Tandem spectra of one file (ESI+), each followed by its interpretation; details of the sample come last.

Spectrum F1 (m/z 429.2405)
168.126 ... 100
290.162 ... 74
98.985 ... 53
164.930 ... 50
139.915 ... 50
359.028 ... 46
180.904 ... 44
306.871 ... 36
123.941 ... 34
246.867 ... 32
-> Unknown. Observed at 216 s.

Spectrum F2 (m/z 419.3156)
149.023 ... 100 [C8H5O3+]
71.086 ... 85 [C5H11+]
85.102 ... 60 [C6H13+]
57.071 ... 20 [C4H9+]
167.034 ... 8 [C8H7O4+]
150.027 ... 3
127.148 ... 3
-> Composition C26H43O4+; not identified further. Observed at 123 s.

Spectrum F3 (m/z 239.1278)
163.075 ... 100 [C10H11O2+ loss of C3H8O2]
105.034 ... 43 [C7H5O+]
91.055 ... 38 [C7H7+]
59.050 ... 25 [C3H7O+]
177.992 ... 19
89.060 ... 11 [C4H9O2+]
133.086 ... 7 [C6H13O3+]
164.985 ... 6
149.060 ... 5 [C9H9O2+ loss of C4H10O2]
95.086 ... 5 [C7H11+]
-> C13H19O4+; most likely C13H18O4 as [M+H]+. No structure assigned. Observed at 139 s.

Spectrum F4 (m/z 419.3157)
149.023 ... 100 [C8H5O3+]
71.086 ... 81 [C5H11+]
85.102 ... 58 [C6H13+]
57.071 ... 24 [C4H9+]
167.034 ... 7 [C8H7O4+]
127.148 ... 3
-> Composition C26H43O4+; not identified further. Class: Benzene and substituted derivatives. Observed at 139 s.

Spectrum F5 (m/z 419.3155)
149.023 ... 100 [C8H5O3+]
71.086 ... 92 [C5H11+]
85.102 ... 64 [C6H13+]
57.071 ... 25 [C4H9+]
167.034 ... 10 [C8H7O4+]
88.076 ... 5
150.027 ... 4
-> Composition C26H43O4+; not identified further. Class: Benzene and substituted derivatives. Observed at 260 s.

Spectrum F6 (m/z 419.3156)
149.023 ... 100 [C8H5O3+]
71.086 ... 92 [C5H11+]
85.102 ... 69 [C6H13+]
57.071 ... 26 [C4H9+]
167.034 ... 8 [C8H7O4+]
150.027 ... 3
-> Composition C26H43O4+; not identified further. Class: Benzene and substituted derivatives. Observed at 74 s.

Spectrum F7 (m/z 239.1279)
163.075 ... 100 [C10H11O2+ loss of C3H8O2]
105.034 ... 42 [C7H5O+]
91.055 ... 38 [C7H7+]
59.050 ... 26 [C3H7O+]
177.992 ... 22
89.060 ... 15 [C4H9O2+]
133.086 ... 9 [C6H13O3+]
149.060 ... 7 [C9H9O2+ loss of C4H10O2]
195.123 ... 5
95.086 ... 5 [C7H11+]
-> C13H19O4+; most likely C13H18O4 as [M+H]+. No structure assigned. Observed at 76 s.

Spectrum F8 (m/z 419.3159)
149.023 ... 100 [C8H5O3+]
71.086 ... 91 [C5H11+]
85.102 ... 67 [C6H13+]
57.071 ... 25 [C4H9+]
167.034 ... 10 [C8H7O4+]
150.027 ... 4
266.959 ... 3
-> Composition C26H43O4+; not identified further. Class: Benzene and substituted derivatives. Observed at 89 s.

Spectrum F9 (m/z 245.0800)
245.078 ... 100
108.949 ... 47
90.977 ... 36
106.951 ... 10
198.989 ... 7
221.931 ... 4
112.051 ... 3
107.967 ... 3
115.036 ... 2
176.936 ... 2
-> No confident match or formula. Observed at 174 s.

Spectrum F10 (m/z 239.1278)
163.075 ... 100 [C10H11O2+ loss of C3H8O2]
105.034 ... 42 [C7H5O+]
91.055 ... 40 [C7H7+]
59.050 ... 25 [C3H7O+]
89.060 ... 12 [C4H9O2+]
133.086 ... 6 [C6H13O3+]
95.086 ... 6 [C7H11+]
164.079 ... 5
149.060 ... 5 [C9H9O2+ loss of C4H10O2]
109.102 ... 5 [C8H13+]
-> C13H19O4+; most likely C13H18O4 as [M+H]+. No structure assigned. Observed at 257 s.

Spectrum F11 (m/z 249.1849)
161.096 ... 100 [C11H13O+ loss of C5H12O]
176.119 ... 21 [C12H16O+•]
118.078 ... 17 [C9H10+•]
150.067 ... 15 [C9H10O2+•]
160.125 ... 12 [C12H16+•]
249.185 ... 12 [C16H25O2+ (precursor)]
133.101 ... 4 [C10H13+]
162.099 ... 3
-> Composition C16H25O2+; not identified further. Observed at 129 s.

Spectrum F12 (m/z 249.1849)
161.096 ... 100 [C11H13O+ loss of C5H12O]
176.120 ... 20 [C12H16O+•]
118.078 ... 17 [C9H10+•]
150.068 ... 15 [C9H10O2+•]
160.125 ... 12 [C12H16+•]
249.185 ... 11 [C16H25O2+ (precursor)]
133.101 ... 4
162.099 ... 3
136.062 ... 2
164.920 ... 2
-> Composition C16H25O2+; not identified further. Observed at 247 s.

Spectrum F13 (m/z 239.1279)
163.075 ... 100 [C10H11O2+ loss of C3H8O2]
105.034 ... 41 [C7H5O+]
91.055 ... 33 [C7H7+]
59.050 ... 24 [C3H7O+]
177.992 ... 17
89.060 ... 11 [C4H9O2+]
133.086 ... 7 [C6H13O3+]
164.984 ... 6
164.079 ... 6
195.123 ... 6
-> C13H19O4+; most likely C13H18O4 as [M+H]+. No structure assigned. Observed at 107 s.

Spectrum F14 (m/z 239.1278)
163.075 ... 100 [C10H11O2+ loss of C3H8O2]
105.034 ... 39 [C7H5O+]
91.055 ... 37 [C7H7+]
59.050 ... 25 [C3H7O+]
89.060 ... 14 [C4H9O2+]
133.086 ... 9 [C6H13O3+]
95.086 ... 6 [C7H11+]
149.060 ... 5 [C9H9O2+ loss of C4H10O2]
140.959 ... 5
109.102 ... 5 [C8H13+]
-> C13H19O4+; most likely C13H18O4 as [M+H]+. No structure assigned. Observed at 241 s.

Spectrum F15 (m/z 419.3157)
149.023 ... 100 [C8H5O3+]
71.086 ... 93 [C5H11+]
85.102 ... 67 [C6H13+]
57.071 ... 24 [C4H9+]
167.034 ... 10 [C8H7O4+]
266.959 ... 3
127.148 ... 3
-> Composition C26H43O4+; not identified further. Observed at 42 s.

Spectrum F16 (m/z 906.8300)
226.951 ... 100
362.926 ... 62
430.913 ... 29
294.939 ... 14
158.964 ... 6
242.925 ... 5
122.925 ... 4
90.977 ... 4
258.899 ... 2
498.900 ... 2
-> Unknown. Observed at 175 s.

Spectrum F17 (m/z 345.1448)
345.144 ... 100 [C18H21N2O5+ (precursor)]
152.071 ... 74 [C8H10NO2+]
194.081 ... 35 [C10H12NO3+]
234.112 ... 23 [C13H16NO3+]
206.081 ... 12 [C11H12NO3+]
164.930 ... 6
235.116 ... 4
327.134 ... 4 [C18H19N2O4+ loss of H2O]
192.065 ... 3 [C10H10NO3+]
123.941 ... 3
-> Composition C18H21N2O5+; not identified further. Observed at 214 s.

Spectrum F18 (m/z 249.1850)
161.096 ... 100 [C11H13O+ loss of C5H12O]
176.120 ... 20 [C12H16O+•]
118.078 ... 16 [C9H10+•]
150.068 ... 15 [C9H10O2+•]
160.125 ... 11 [C12H16+•]
249.185 ... 11 [C16H25O2+ (precursor)]
133.101 ... 4
162.099 ... 3
-> Composition C16H25O2+; not identified further. Observed at 19 s.

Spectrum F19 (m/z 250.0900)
161.096 ... 100 [C11H13O+ loss of C2H3NOS]
250.093 ... 23 [C13H16NO2S+ (precursor)]
176.120 ... 21 [C12H16O+•]
136.062 ... 20
118.078 ... 18 [C9H10+•]
150.067 ... 15 [C9H10O2+•]
162.099 ... 14
160.125 ... 12 [C12H16+•]
149.023 ... 6
120.057 ... 4
-> Level 4: C13H15NO2S | [M+H]+. Observed at 258 s.

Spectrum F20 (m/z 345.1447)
345.144 ... 100 [C18H21N2O5+ (precursor)]
152.071 ... 71 [C8H10NO2+]
194.081 ... 35 [C10H12NO3+]
234.112 ... 27 [C13H16NO3+]
206.081 ... 11 [C11H12NO3+]
235.116 ... 5
327.134 ... 4 [C18H19N2O4+ loss of H2O]
192.065 ... 4 [C10H10NO3+]
134.060 ... 3
89.060 ... 2
-> Composition C18H21N2O5+; not identified further. Observed at 198 s.

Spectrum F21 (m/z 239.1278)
163.075 ... 100 [C10H11O2+ loss of C3H8O2]
105.034 ... 43 [C7H5O+]
91.055 ... 34 [C7H7+]
59.050 ... 26 [C3H7O+]
177.992 ... 18
89.060 ... 11 [C4H9O2+]
133.086 ... 7 [C6H13O3+]
164.984 ... 6
149.060 ... 6 [C9H9O2+ loss of C4H10O2]
195.123 ... 6
-> C13H19O4+; most likely C13H18O4 as [M+H]+. No structure assigned. Observed at 123 s.

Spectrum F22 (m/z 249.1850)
161.096 ... 100 [C11H13O+ loss of C5H12O]
176.120 ... 19 [C12H16O+•]
118.078 ... 17 [C9H10+•]
150.068 ... 13 [C9H10O2+•]
160.125 ... 11 [C12H16+•]
249.185 ... 10 [C16H25O2+ (precursor)]
133.101 ... 4
162.099 ... 3
-> Composition C16H25O2+; not identified further. Observed at 50 s.

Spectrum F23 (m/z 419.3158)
149.023 ... 100 [C8H5O3+]
71.086 ... 79 [C5H11+]
85.102 ... 56 [C6H13+]
57.071 ... 24 [C4H9+]
167.034 ... 7 [C8H7O4+]
127.148 ... 3
-> Composition C26H43O4+; not identified further. Observed at 108 s.

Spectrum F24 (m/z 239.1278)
163.075 ... 100 [C10H11O2+ loss of C3H8O2]
105.034 ... 41 [C7H5O+]
91.055 ... 33 [C7H7+]
177.992 ... 29
59.050 ... 26 [C3H7O+]
89.060 ... 12 [C4H9O2+]
133.086 ... 7 [C6H13O3+]
163.977 ... 6
149.060 ... 6 [C9H9O2+ loss of C4H10O2]
145.966 ... 6
-> C13H19O4+; most likely C13H18O4 as [M+H]+. No structure assigned. Observed at 45 s.

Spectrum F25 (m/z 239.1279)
163.075 ... 100 [C10H11O2+ loss of C3H8O2]
105.034 ... 41 [C7H5O+]
91.055 ... 37 [C7H7+]
59.050 ... 26 [C3H7O+]
177.992 ... 16
89.060 ... 14 [C4H9O2+]
133.086 ... 8 [C6H13O3+]
149.060 ... 6 [C9H9O2+ loss of C4H10O2]
195.123 ... 6
164.079 ... 5
-> C13H19O4+; most likely C13H18O4 as [M+H]+. No structure assigned. Observed at 92 s.

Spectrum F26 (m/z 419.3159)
149.023 ... 100 [C8H5O3+]
71.086 ... 91 [C5H11+]
85.102 ... 64 [C6H13+]
57.071 ... 26 [C4H9+]
167.034 ... 10 [C8H7O4+]
127.148 ... 3
-> Composition C26H43O4+; not identified further. Observed at 154 s.

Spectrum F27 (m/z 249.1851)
161.096 ... 100 [C11H13O+ loss of C5H12O]
176.120 ... 20 [C12H16O+•]
118.078 ... 18 [C9H10+•]
150.068 ... 14 [C9H10O2+•]
249.185 ... 12 [C16H25O2+ (precursor)]
160.125 ... 11 [C12H16+•]
133.101 ... 4
162.099 ... 3
-> Composition C16H25O2+; not identified further. Observed at 113 s.

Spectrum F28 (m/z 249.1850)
161.096 ... 100 [C11H13O+ loss of C5H12O]
176.120 ... 21 [C12H16O+•]
118.078 ... 17 [C9H10+•]
150.068 ... 15 [C9H10O2+•]
160.125 ... 11 [C12H16+•]
249.185 ... 11 [C16H25O2+ (precursor)]
133.101 ... 4 [C10H13+]
162.099 ... 4
-> Composition C16H25O2+; not identified further. Observed at 145 s.

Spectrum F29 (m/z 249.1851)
161.096 ... 100 [C11H13O+ loss of C5H12O]
176.120 ... 20 [C12H16O+•]
118.078 ... 17 [C9H10+•]
150.068 ... 14 [C9H10O2+•]
160.125 ... 12 [C12H16+•]
249.185 ... 11 [C16H25O2+ (precursor)]
133.101 ... 3
162.099 ... 3
-> Composition C16H25O2+; not identified further. Observed at 82 s.

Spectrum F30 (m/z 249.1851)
161.096 ... 100 [C11H13O+ loss of C5H12O]
176.120 ... 20 [C12H16O+•]
118.078 ... 17 [C9H10+•]
150.068 ... 15 [C9H10O2+•]
160.125 ... 11 [C12H16+•]
249.185 ... 11 [C16H25O2+ (precursor)]
133.101 ... 4
162.099 ... 3
-> Composition C16H25O2+; not identified further. Observed at 66 s.

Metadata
Species: Aspergillus nidulans
Acquired on: Q Exactive
Preparation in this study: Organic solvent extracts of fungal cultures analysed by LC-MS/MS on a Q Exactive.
Extract: organic solvent extract
Genotype: wild type
Strain: FGSC A4
Project: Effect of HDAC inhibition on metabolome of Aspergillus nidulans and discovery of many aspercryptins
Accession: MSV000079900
